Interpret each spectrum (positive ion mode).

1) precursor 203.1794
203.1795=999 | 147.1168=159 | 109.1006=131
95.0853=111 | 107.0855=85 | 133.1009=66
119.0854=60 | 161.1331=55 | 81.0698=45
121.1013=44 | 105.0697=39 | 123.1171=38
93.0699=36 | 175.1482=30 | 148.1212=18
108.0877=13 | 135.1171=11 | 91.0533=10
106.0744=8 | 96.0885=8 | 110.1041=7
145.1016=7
Ion formula C15H23+; adduct and structure open. Observed at 5.6 min.
Peak assignments: 203.1795: C15H23+ (precursor); 175.1482: C13H19+ (C2H4 lost); 161.1331: C12H17+ (C3H6 lost); 147.1168: C11H15+ (C4H8 lost); 145.1016: C11H13+ (C4H10 lost); 135.1171: C10H15+ (C5H8 lost); 133.1009: C10H13+ (C5H10 lost); 123.1171: C9H15+ (C6H8 lost); 121.1013: C9H13+ (C6H10 lost); 119.0854: C9H11+ (C6H12 lost); 109.1006: C8H13+ (C7H10 lost); 107.0855: C8H11+ (C7H12 lost); 105.0697: C8H9+ (C7H14 lost); 95.0853: C7H11+; 93.0699: C7H9+; 91.0533: C7H7+; 81.0698: C6H9+

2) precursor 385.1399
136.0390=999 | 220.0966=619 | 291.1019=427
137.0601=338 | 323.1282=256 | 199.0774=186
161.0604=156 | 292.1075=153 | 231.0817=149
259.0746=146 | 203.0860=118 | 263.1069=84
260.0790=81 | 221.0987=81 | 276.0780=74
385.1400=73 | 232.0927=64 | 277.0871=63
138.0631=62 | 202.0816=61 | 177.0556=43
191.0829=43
Unknown. Observed at 5.6 min.

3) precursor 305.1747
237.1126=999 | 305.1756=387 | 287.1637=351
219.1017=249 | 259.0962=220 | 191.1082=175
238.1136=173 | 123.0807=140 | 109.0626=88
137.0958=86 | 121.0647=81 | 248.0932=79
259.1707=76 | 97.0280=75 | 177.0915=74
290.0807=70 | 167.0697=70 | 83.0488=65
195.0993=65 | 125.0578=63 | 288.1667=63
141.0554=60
Ion formula C18H25O4+; adduct and structure open. Observed at 5.7 min.
Peak assignments: 305.1756: C18H25O4+ (precursor); 287.1637: C18H23O3+ (H2O lost); 237.1126: C13H17O4+ (C5H8 lost); 219.1017: C13H15O3+ (C5H10O lost); 177.0915: C11H13O2+; 167.0697: C9H11O3+; 137.0958: C9H13O+; 123.0807: C8H11O+; 121.0647: C8H9O+; 97.0280: C5H5O2+; 83.0488: C5H7O+

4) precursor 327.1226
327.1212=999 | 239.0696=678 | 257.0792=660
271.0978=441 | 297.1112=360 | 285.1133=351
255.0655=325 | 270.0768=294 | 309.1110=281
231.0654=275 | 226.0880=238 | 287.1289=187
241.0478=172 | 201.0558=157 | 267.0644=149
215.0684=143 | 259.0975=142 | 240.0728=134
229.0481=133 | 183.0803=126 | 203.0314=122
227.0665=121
Ion formula C19H19O5+; adduct and structure open. Observed at 5.7 min.
Chance of each structure for C19H18O5 [M+H]+: Moracin P, CC1(C)Oc2cc3oc(-c4cc(O)cc(O)c4)cc3cc2CC1O (19%); Moracin O, CC(C)(O)C1Cc2cc3cc(-c4cc(O)cc(O)c4)oc3cc2O1 (8%); none of these (73%)
Peak assignments: 327.1212: C19H19O5+ (precursor); 309.1110: C19H17O4+ (H2O lost); 297.1112: C18H17O4+ (CH2O lost); 267.0644: C16H11O4+ (C3H8O lost); 257.0792: C15H13O4+ (C4H6O lost); 255.0655: C15H11O4+ (C4H8O lost); 239.0696: C15H11O3+ (C4H8O2 lost); 231.0654: C13H11O4+ (C6H8O lost); 229.0481: C13H9O4+ (C6H10O lost); 183.0803: C13H11O+

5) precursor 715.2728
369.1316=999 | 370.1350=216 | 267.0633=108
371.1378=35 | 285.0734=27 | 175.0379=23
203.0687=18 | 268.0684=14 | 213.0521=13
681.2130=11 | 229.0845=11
Ion formula C38H44NaO12+; adduct and structure open. Observed at 5.8 min.
Peak assignments: 267.0633: C14H12NaO4+

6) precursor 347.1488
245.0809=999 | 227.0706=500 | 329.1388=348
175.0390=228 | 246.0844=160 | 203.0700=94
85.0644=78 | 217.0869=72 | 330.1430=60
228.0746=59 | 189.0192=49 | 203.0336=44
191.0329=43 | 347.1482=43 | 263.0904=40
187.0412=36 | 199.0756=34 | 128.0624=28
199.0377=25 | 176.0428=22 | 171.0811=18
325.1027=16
C19H23O6+; most likely C19H22O6 as [M+H]+. No structure assigned. Likely class: Coumarins and derivatives. Observed at 5.8 min.
Chance of each structure for C19H22O6 [M+H]+: CC(C)CC(=O)OC1C(O)c2c(ccc3ccc(=O)oc23)OC1(C)C (47%); CCC(C)C(=O)OC1C(O)c2c(ccc3ccc(=O)oc23)OC1(C)C (8%); CC(C)CC(=O)OC1c2c(ccc3ccc(=O)oc23)OC(C)(C)C1O (3%); none of these (42%)
Peak assignments: 347.1482: C19H23O6+ (precursor); 329.1388: C19H21O5+ (H2O lost); 263.0904: C14H15O5+ (C5H8O lost); 245.0809: C14H13O4+; 227.0706: C14H11O3+; 203.0700: C12H11O3+; 203.0336: C11H7O4+; 191.0329: C10H7O4+; 175.0390: C10H7O3+; 85.0644: C5H9O+

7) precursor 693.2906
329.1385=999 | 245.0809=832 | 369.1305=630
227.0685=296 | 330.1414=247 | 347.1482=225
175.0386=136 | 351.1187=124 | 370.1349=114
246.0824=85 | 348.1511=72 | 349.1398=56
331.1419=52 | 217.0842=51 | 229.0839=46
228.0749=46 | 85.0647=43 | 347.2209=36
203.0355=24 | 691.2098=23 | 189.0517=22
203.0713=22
Ion formula C38H45O12+; adduct and structure open. Likely class: Coumarins and derivatives. Observed at 5.9 min.
Peak assignments: 347.1482: C19H23O6+; 329.1385: C19H21O5+; 245.0809: C14H13O4+; 175.0386: C10H7O3+; 85.0647: C5H9O+

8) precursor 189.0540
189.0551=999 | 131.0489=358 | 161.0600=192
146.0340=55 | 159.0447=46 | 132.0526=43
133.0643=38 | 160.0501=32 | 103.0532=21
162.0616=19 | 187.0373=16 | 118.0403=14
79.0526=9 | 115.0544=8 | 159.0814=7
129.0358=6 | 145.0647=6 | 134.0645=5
Ion formula C11H9O3+; adduct and structure open. Observed at 6.1 min.
Peak assignments: 189.0551: C11H9O3+ (precursor); 161.0600: C10H9O2+ (CO lost); 159.0447: C10H7O2+ (CH2O lost); 133.0643: C9H9O+ (C2O2 lost); 131.0489: C9H7O+ (C2H2O2 lost); 103.0532: C8H7+ (C3H2O3 lost)

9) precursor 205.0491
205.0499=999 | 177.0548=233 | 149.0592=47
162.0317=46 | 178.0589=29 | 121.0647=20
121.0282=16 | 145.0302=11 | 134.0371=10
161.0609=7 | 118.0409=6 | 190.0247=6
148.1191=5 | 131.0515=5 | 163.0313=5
C11H9O4+; most likely C11H8O4 as [M+H]+. No structure assigned. Observed at 6.1 min.
Chance of each structure for C11H8O4 [M+H]+: COC1=CC(=O)C(=O)c2cccc(O)c21 (in silico) (13%); 6-hydroxy-2-methoxynaphthalene-1,4-dione, COC1=CC(=O)c2cc(O)ccc2C1=O (11%); 8-hydroxy-4-methoxynaphthalene-1,2-dione, COC1=CC(=O)C(=O)c2c(O)cccc21 (6%); COC1=CC(=O)c2c(O)cccc2C1=O (4%); none of these (66%)
Peak assignments: 205.0499: C11H9O4+ (precursor); 177.0548: C10H9O3+ (CO lost); 162.0317: C9H6O3+•; 149.0592: C9H9O2+ (C2O2 lost); 121.0647: C8H9O+ (C3O3 lost); 121.0282: C7H5O2+ (C4H4O2 lost)

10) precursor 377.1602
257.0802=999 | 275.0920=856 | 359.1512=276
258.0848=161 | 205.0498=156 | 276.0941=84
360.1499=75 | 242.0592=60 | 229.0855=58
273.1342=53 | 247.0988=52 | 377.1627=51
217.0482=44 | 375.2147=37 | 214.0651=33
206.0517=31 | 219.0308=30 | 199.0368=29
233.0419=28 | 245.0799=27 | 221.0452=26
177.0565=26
C20H25O7+; most likely C20H24O7 as [M+H]+. No structure assigned. Another ion of the same compound would help confirm this. Observed at 6.3 min.
Peak assignments: 377.1627: C20H25O7+ (precursor); 275.0920: C15H15O5+; 257.0802: C15H13O4+; 229.0855: C14H13O3+; 217.0482: C12H9O4+; 205.0498: C11H9O4+

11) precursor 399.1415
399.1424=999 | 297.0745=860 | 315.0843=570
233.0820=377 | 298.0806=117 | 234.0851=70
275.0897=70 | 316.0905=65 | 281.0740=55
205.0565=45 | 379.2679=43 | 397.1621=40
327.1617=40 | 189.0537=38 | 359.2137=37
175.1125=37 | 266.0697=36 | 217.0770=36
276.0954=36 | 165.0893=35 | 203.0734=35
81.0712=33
C20H24NaO7+; most likely C20H24O7 as [M+Na]+. No structure assigned. Observed at 6.3 min.
Peak assignments: 399.1424: C20H24NaO7+ (precursor); 315.0843: C15H16NaO6+ (C5H8O lost); 297.0745: C17H13O5+; 189.0537: C11H9O3+

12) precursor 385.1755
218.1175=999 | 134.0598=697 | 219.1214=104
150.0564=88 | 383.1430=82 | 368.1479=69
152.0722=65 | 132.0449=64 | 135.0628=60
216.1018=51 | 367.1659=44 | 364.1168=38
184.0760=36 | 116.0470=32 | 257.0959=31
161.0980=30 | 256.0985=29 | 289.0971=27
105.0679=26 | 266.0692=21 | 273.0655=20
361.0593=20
C21H25N2O5+; most likely C21H24N2O5 as [M+H]+. No structure assigned. Observed at 6.3 min.
Peak assignments: 368.1479: C21H22NO5+ (NH3 lost); 367.1659: C21H23N2O4+ (H2O lost); 218.1175: C13H16NO2+; 216.1018: C13H14NO2+; 134.0598: C8H8NO+; 132.0449: C8H6NO+

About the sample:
Source: Citrus sinensis
Mass spectrometer: maXis 4G
Preparation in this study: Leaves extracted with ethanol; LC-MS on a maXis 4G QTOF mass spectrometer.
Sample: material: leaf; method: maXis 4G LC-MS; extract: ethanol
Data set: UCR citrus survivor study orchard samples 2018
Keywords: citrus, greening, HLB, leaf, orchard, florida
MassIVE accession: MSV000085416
